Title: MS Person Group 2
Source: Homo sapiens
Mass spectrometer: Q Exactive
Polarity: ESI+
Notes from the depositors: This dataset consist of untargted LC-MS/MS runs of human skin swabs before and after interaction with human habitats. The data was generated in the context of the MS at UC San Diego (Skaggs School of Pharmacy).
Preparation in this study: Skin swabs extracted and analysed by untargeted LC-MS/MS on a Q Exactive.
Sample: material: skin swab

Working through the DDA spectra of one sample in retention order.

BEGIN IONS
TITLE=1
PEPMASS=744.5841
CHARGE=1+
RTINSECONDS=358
89.060 100 C4H9O2+
133.086 54 C6H13O3+
85.102 18 C6H13+
177.112 17 C8H17O4+
87.045 10 C4H7O2+
117.091 10 C6H13O2+
97.102 7 C7H13+
313.309 5 C20H41O2+
83.086 4 C6H11+
90.064 4
END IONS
Ion C38H82NO12+, likely [M+NH4]+ of C38H78O12; structure open. Likely class: Organooxygen compounds.
Ranked candidates for C38H78O12 [M+NH4]+: CCCCCCCCCCCCCCCCOCCOCCOCCOCCOCCOCCOCCOCCOCCOCCOCCO (44%) | something else (56%)

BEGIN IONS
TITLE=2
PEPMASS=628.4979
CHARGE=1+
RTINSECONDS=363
89.060 100 C4H9O2+
133.086 56 C6H13O3+
177.112 18 C8H17O4+
85.102 16 C6H13+
87.045 9 C4H7O2+
117.091 7 C6H13O2+
611.473 6 C32H67O10+ (loss of NH3)
285.278 6 C18H37O2+
503.382 5
97.102 5 C7H13+
END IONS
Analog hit: Polidocanol | CCCCCCCCCCCCOCCOCCOCCOCCOCCOCCOCCOCCOCCO | [M+NH4]+ | delta +28.0313 | +C2H4. So [M+NH4]+ of C32H66O10. Most simply C2H4 more (chain two carbons longer, or two methyls), position undetermined. The formula is firmer than the structure.

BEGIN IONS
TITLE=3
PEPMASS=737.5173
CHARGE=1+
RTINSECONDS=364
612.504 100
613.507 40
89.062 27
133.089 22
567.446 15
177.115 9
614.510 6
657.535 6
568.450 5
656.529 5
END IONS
Unknown.

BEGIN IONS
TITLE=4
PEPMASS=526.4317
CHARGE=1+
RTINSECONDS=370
89.060 100
133.086 69
85.102 23 C6H13+
177.112 20
209.120 16
327.201 13 C14H31O8+
81.071 10
85.077 10
509.412 9
117.092 8
END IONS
Ion C27H60NO8+, likely [M+NH4]+ of C27H56O8; structure open. Likely class: Organooxygen compounds.
Ranked candidates for C27H56O8 [M+NH4]+: CCCCCCCCCCCCCOCCOCCOCCOCCOCCOCCOCCO (30%) | CC(C)CCCCCCCCCCOCCOCCOCCOCCOCCOCCOCCO (16%) | something else (54%)

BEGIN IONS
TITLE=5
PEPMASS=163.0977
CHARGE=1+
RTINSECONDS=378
122.071 100 C6H8N3+ (loss of C2H3N)
163.098 89 C8H11N4+ precursor
123.079 38
81.045 38 C4H5N2+ (loss of C4H6N2)
136.087 35 C7H10N3+ (loss of HCN)
82.053 34
105.034 32
95.061 15 C5H7N2+ (loss of C3H4N2)
140.082 13
83.061 12 C4H7N2+ (loss of C4H4N2)
END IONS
The ion is C8H11N4+.

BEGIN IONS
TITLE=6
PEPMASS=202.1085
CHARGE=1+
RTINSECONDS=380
161.082 100 C8H9N4+ (loss of C2H3N)
202.109 26 C10H12N5+ precursor
120.056 16 C6H6N3+ (loss of C4H6N2)
179.093 12
162.087 9
93.045 7 C5H5N2+
134.071 6 C7H8N3+ (loss of C3H4N2)
79.030 5 C4H3N2+
121.064 4
136.087 4 C7H10N3+ (loss of C3H2N2)
END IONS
The ion is C10H12N5+.

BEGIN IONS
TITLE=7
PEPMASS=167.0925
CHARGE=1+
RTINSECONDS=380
125.082 100 C5H9N4+ (loss of C2H2O)
167.092 14 C7H11N4O+ precursor
124.087 10 C6H10N3+ (loss of HNCO)
126.086 6
150.102 5
109.076 5 C6H9N2+ (loss of CH2N2O)
END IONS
Ion C7H11N4O+, likely [M+H]+ of C7H10N4O; structure open. Likely class: Organonitrogen compounds.
Ranked candidates for C7H10N4O [M+H]+: CC(=O)Nc1nc(C)nc(C)n1 (in silico) (6%) | CC(=O)Nc1nnc(C)c(C)n1 (in silico) (5%) | N-[6-(methylamino)pyrimidin-4-yl]acetamide, CNc1cc(NC(C)=O)ncn1 (4%) | something else (85%)

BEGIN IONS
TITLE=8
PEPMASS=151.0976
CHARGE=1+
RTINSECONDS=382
111.080 100
151.098 85 C7H11N4+ precursor
110.072 70 C5H8N3+ (loss of C2H3N)
112.088 26 C5H10N3+ (loss of C2HN)
109.076 23 C6H9N2+ (loss of CH2N2)
111.091 21 C6H11N2+ (loss of CN2)
124.087 17 C6H10N3+ (loss of HCN)
134.071 12 C7H8N3+ (loss of NH3)
83.061 12 C4H7N2+ (loss of C3H4N2)
136.087 12
END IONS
The ion is C7H11N4+.

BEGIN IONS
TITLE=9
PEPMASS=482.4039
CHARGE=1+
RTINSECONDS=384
89.060 100
133.086 66
85.102 26 C6H13+
465.380 25 C25H53O7+ (loss of NH3)
283.175 24 C12H27O7+
177.112 23
85.077 6
95.087 5
466.388 5
110.073 4
END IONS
Ion C25H56NO7+, likely [M+NH4]+ of C25H52O7; structure open. Likely class: Organooxygen compounds.
Ranked candidates for C25H52O7 [M+NH4]+: CCCCCCCCCCCCCOCCOCCOCCOCCOCCOCCO (30%) | CC(C)CCCCCCCCCCOCCOCCOCCOCCOCCOCCO (9%) | something else (61%)

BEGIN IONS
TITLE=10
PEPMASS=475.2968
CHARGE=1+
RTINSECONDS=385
363.172 100 C20H28O4P+
251.047 76 C12H12O4P+
307.109 68 C16H20O4P+
364.175 25
419.234 17 C24H36O4P+ (loss of C4H8)
308.112 14
252.050 12
397.328 6
420.237 6
END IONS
Ion C28H44O4P+, likely [M+H]+ of C28H43O4P; structure open. Likely class: Organic phosphoric acids and derivatives.
Ranked candidates for C28H43O4P [M+H]+: bis(2,4-ditert-butylphenyl) hydrogen phosphate, CC(C)(C)c1ccc(OP(=O)(O)Oc2ccc(C(C)(C)C)cc2C(C)(C)C)c(C(C)(C)C)c1 (30%) | bis(2,6-ditert-butylphenyl) hydrogen phosphate, CC(C)(C)c1cccc(C(C)(C)C)c1OP(=O)(O)Oc1c(C(C)(C)C)cccc1C(C)(C)C (7%) | CC(C)(C)CC(C)(C)c1ccc(OP(=O)(O)Oc2ccc(C(C)(C)CC(C)(C)C)cc2)cc1 (4%) | bis(3,5-ditert-butylphenyl) hydrogen phosphate, CC(C)(C)c1cc(OP(=O)(O)Oc2cc(C(C)(C)C)cc(C(C)(C)C)c2)cc(C(C)(C)C)c1 (3%) | something else (56%)

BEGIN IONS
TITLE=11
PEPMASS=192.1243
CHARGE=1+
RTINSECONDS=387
192.124 100 C9H14N5+ precursor
110.072 64 C5H8N3+ (loss of C4H6N2)
151.098 46 C7H11N4+ (loss of C2H3N)
149.082 43 C7H9N4+ (loss of C2H5N)
150.104 29
112.087 28 C5H10N3+ (loss of C4H4N2)
109.076 28 C6H9N2+ (loss of C3H5N3)
175.098 25 C9H11N4+ (loss of NH3)
111.080 20
136.087 20 C7H10N3+ (loss of C2H4N2)
END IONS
The ion is C9H14N5+.

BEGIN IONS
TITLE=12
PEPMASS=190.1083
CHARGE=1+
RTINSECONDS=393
149.082 100 C7H9N4+ (loss of C2H3N)
190.109 32 C9H12N5+ precursor
148.087 24 C8H10N3+ (loss of CH2N2)
110.072 16 C5H8N3+ (loss of C4H4N2)
108.056 16 C5H6N3+ (loss of C4H6N2)
107.061 15 C6H7N2+ (loss of C3H5N3)
124.087 15 C6H10N3+ (loss of C3H2N2)
80.050 14 C5H6N+
173.082 11 C9H9N4+ (loss of NH3)
150.089 10
END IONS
The ion is C9H12N5+.

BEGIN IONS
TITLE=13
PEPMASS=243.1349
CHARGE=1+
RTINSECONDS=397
202.109 100 C10H12N5+ (loss of C2H3N)
161.082 81 C8H9N4+ (loss of C4H6N2)
220.119 53
243.136 38 C12H15N6+ precursor
226.180 36
179.093 22
120.056 15 C6H6N3+
203.116 11
134.073 10
180.177 10
END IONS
The ion is C12H15N6+. Another ion of the same compound would help confirm this.

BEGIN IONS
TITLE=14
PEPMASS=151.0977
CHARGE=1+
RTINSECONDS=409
111.079 100
151.098 91 C7H11N4+ precursor
110.072 71 C5H8N3+ (loss of C2H3N)
112.088 35 C5H10N3+ (loss of C2HN)
109.076 22 C6H9N2+ (loss of CH2N2)
111.091 22 C6H11N2+ (loss of CN2)
124.087 19 C6H10N3+ (loss of HCN)
134.071 13 C7H8N3+ (loss of NH3)
136.087 13
83.061 12 C4H7N2+ (loss of C3H4N2)
END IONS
The ion is C7H11N4+.

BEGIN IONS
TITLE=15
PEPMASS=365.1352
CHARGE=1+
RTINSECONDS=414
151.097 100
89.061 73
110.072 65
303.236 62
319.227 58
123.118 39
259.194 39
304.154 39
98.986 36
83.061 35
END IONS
Unknown.

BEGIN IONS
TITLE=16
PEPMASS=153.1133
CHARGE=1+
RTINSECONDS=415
112.087 100 C5H10N3+ (loss of C2H3N)
153.113 52 C7H13N4+ precursor
111.092 41 C6H11N2+ (loss of CH2N2)
136.087 33 C7H10N3+ (loss of NH3)
111.080 22
110.072 22 C5H8N3+ (loss of C2H5N)
95.061 21 C5H7N2+ (loss of C2H6N2)
85.077 12 C4H9N2+ (loss of C3H4N2)
109.076 11 C6H9N2+ (loss of CH4N2)
97.076 9 C5H9N2+ (loss of C2H4N2)
END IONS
The ion is C7H13N4+.

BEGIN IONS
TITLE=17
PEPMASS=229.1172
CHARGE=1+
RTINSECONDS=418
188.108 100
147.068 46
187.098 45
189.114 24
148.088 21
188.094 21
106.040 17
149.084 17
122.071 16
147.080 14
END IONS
Not annotated.

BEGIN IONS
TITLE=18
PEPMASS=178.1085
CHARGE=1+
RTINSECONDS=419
137.082 100 C6H9N4+ (loss of C2H3N)
136.087 30 C7H10N3+ (loss of CH2N2)
95.061 27 C5H7N2+ (loss of C3H5N3)
110.072 23 C5H8N3+ (loss of C3H4N2)
178.109 22 C8H12N5+ precursor
138.102 11 C7H12N3+ (loss of CN2)
161.082 8 C8H9N4+ (loss of NH3)
162.102 8
96.056 8 C4H6N3+ (loss of C4H6N2)
97.076 8 C5H9N2+ (loss of C3H3N3)
END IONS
The ion is C8H12N5+.

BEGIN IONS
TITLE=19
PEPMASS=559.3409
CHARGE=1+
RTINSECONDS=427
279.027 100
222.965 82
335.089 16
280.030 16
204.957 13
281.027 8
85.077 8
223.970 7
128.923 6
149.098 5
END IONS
No confident match or formula.

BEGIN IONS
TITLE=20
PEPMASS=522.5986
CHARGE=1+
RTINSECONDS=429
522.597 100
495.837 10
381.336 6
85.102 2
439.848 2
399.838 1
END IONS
Unassigned.

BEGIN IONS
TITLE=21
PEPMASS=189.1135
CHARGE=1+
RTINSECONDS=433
149.082 100 C7H9N4+ (loss of C3H4)
148.087 72 C8H10N3+ (loss of C2H3N)
189.113 60 C10H13N4+ precursor
107.061 58 C6H7N2+ (loss of C4H6N2)
80.050 19 C5H6N+
150.090 18 C7H10N4+•
124.087 18 C6H10N3+ (loss of C4H3N)
108.056 18 C5H6N3+ (loss of C5H7N)
122.072 16 C6H8N3+ (loss of C4H5N)
173.082 15 C9H9N4+ (loss of CH4)
END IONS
Best ion formula, uncertain: C10H13N4+.

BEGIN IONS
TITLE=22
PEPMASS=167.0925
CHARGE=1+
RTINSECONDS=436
125.082 100 C5H9N4+ (loss of C2H2O)
167.092 14 C7H11N4O+ precursor
124.087 13 C6H10N3+ (loss of HNCO)
150.102 7
109.076 6 C6H9N2+ (loss of CH2N2O)
126.086 6
111.092 4
END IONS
Ion C7H11N4O+, likely [M+H]+ of C7H10N4O; structure open. Likely class: Organonitrogen compounds.
Ranked candidates for C7H10N4O [M+H]+: CC(=O)Nc1nc(C)nc(C)n1 (in silico) (6%) | CC(=O)Nc1nnc(C)c(C)n1 (in silico) (5%) | N-[6-(methylamino)pyrimidin-4-yl]acetamide, CNc1cc(NC(C)=O)ncn1 (4%) | something else (85%)

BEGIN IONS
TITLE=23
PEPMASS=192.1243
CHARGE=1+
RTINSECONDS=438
192.124 100 C9H14N5+ precursor
110.072 63 C5H8N3+ (loss of C4H6N2)
151.098 49 C7H11N4+ (loss of C2H3N)
150.104 37
149.082 36 C7H9N4+ (loss of C2H5N)
109.076 32 C6H9N2+ (loss of C3H5N3)
112.087 29 C5H10N3+ (loss of C4H4N2)
175.098 25 C9H11N4+ (loss of NH3)
136.087 23 C7H10N3+ (loss of C2H4N2)
111.080 19
END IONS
The ion is C9H14N5+.

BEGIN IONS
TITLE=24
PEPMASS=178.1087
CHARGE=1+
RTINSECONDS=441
137.082 100 C6H9N4+ (loss of C2H3N)
136.087 32 C7H10N3+ (loss of CH2N2)
178.109 26 C8H12N5+ precursor
110.072 25 C5H8N3+ (loss of C3H4N2)
95.061 25 C5H7N2+ (loss of C3H5N3)
138.102 13 C7H12N3+ (loss of CN2)
97.076 11 C5H9N2+ (loss of C3H3N3)
162.102 10
161.082 10 C8H9N4+ (loss of NH3)
119.049 10
END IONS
The ion is C8H12N5+.

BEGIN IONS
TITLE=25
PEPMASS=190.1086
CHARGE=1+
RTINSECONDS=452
149.082 100 C7H9N4+ (loss of C2H3N)
190.109 46 C9H12N5+ precursor
148.087 31 C8H10N3+ (loss of CH2N2)
107.061 22 C6H7N2+ (loss of C3H5N3)
110.072 21 C5H8N3+ (loss of C4H4N2)
150.089 17
108.056 15 C5H6N3+ (loss of C4H6N2)
173.082 14 C9H9N4+ (loss of NH3)
124.087 13 C6H10N3+ (loss of C3H2N2)
111.080 13
END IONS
The ion is C9H12N5+.

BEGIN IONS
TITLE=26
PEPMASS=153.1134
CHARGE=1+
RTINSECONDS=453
112.087 100 C5H10N3+ (loss of C2H3N)
153.113 60 C7H13N4+ precursor
111.092 41 C6H11N2+ (loss of CH2N2)
136.087 33 C7H10N3+ (loss of NH3)
95.061 21 C5H7N2+ (loss of C2H6N2)
110.072 21 C5H8N3+ (loss of C2H5N)
111.080 19
109.076 13 C6H9N2+ (loss of CH4N2)
85.077 12 C4H9N2+ (loss of C3H4N2)
97.076 9 C5H9N2+ (loss of C2H4N2)
END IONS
The ion is C7H13N4+.

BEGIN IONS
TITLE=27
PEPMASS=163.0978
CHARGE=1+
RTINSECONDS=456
163.098 100 C8H11N4+ precursor
122.072 99 C6H8N3+ (loss of C2H3N)
136.087 37 C7H10N3+ (loss of HCN)
81.045 36 C4H5N2+ (loss of C4H6N2)
123.079 34
82.053 32
95.061 14 C5H7N2+ (loss of C3H4N2)
83.061 13 C4H7N2+ (loss of C4H4N2)
124.088 11 C6H10N3+ (loss of C2HN)
105.034 11
END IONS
The ion is C8H11N4+.

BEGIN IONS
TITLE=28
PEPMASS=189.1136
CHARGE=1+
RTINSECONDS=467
189.113 100 C10H13N4+ precursor
148.087 69 C8H10N3+ (loss of C2H3N)
107.061 63 C6H7N2+ (loss of C4H6N2)
149.091 7
121.973 6
108.064 4
120.965 4
118.950 2
END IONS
The ion is C10H13N4+.

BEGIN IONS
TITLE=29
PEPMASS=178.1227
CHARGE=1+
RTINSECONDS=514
178.123 100 C11H16NO+ precursor
119.049 47 C8H7O+ (loss of C3H9N)
91.055 14 C7H7+ (loss of C4H9NO)
172.952 8
147.044 7
155.975 7
174.987 5
120.053 4
88.023 4
98.986 4
END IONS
The ion is C11H16NO+.

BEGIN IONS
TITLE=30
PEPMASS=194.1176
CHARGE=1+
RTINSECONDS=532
194.118 100 C11H16NO2+ precursor
135.044 49 C8H7O2+ (loss of C3H9N)
170.973 9
89.060 6
141.971 5
136.048 5
142.978 4
107.049 3 C7H7O+ (loss of C4H9NO)
172.953 3
188.925 2
END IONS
The ion is C11H16NO2+.
